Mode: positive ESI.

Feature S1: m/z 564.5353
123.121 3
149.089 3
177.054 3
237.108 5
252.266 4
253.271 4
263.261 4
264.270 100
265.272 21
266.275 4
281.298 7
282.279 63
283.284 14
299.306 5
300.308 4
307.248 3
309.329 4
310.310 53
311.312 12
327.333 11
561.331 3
Cer 18:1;O2/18:1, C36H69NO3, [M+H]+; ceramide by its class-specific fragments. Retention 563 s.
Annotated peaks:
- 264.270 C18H34N+
- 282.279 C18H36NO+
- 310.310 C20H40NO+

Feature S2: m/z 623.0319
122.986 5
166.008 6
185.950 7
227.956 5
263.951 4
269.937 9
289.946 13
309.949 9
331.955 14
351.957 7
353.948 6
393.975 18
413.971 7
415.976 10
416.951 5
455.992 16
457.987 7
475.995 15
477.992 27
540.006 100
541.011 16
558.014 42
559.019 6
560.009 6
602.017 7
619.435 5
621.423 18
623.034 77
No annotation. Retention 706 s.

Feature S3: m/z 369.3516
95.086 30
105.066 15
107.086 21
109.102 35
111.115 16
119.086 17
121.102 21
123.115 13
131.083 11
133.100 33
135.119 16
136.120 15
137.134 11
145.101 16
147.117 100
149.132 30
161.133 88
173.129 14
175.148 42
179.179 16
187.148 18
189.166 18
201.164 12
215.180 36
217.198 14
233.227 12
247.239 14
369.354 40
The ion is C27H45+. Likely class: Steroids and steroid derivatives. Retention 550 s.
Annotated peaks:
- 95.086 C7H11+
- 107.086 C8H11+
- 109.102 C8H13+
- 119.086 C9H11+
- 121.102 C9H13+
- 145.101 C11H13+
- 147.117 C11H15+
- 149.132 C11H17+
- 161.133 C12H17+
- 175.148 C13H19+ (C14H26 lost)
- 179.179 C13H23+ (C14H22 lost)
- 187.148 C14H19+ (C13H26 lost)
- 201.164 C15H21+ (C12H24 lost)
- 215.180 C16H23+ (C11H22 lost)
- 233.227 C17H29+ (C10H16 lost)
- 369.354 C27H45+ (precursor)

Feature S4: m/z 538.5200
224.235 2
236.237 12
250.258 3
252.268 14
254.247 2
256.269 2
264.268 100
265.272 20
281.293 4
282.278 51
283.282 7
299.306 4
Cer 18:1;O2/16:0, C34H67NO3, [M+H]+; ceramide by its class-specific fragments. Double-bond positions are not determined. Retention 560 s.
Annotated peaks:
- 236.237 C16H30N+
- 252.268 C17H34N+
- 264.268 C18H34N+
- 282.278 C18H36NO+

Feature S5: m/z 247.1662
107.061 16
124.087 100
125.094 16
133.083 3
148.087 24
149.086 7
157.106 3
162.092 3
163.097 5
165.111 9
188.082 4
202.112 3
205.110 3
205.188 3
The ion is C12H19N6+. Another ion of the same compound would help confirm this. Retention 732 s.
Annotated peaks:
- 107.061 C6H7N2+ (C6H12N4 lost)
- 124.087 C6H10N3+ (C6H9N3 lost)
- 148.087 C8H10N3+ (C4H9N3 lost)
- 163.097 C8H11N4+ (C4H8N2 lost)

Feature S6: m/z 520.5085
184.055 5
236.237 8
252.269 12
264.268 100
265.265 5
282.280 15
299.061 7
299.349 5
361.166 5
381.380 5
Level 3: Cer 18:1;O2/16:0 | C34H67NO3 | [M+H-H2O]+. Retention 560 s.
Annotated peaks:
- 236.237 C16H30N+
- 252.269 C17H34N+
- 264.268 C18H34N+
- 282.280 C18H36NO+

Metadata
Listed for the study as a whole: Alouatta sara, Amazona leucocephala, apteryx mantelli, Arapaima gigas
Mass spectrometer: maXis
Extract: methanol, 6x diluted
Method: Kinetex Polar C18, qTOF maXis, positive mode
Dataset: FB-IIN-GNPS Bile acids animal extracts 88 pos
Tags: bile acids, animal extract
MassIVE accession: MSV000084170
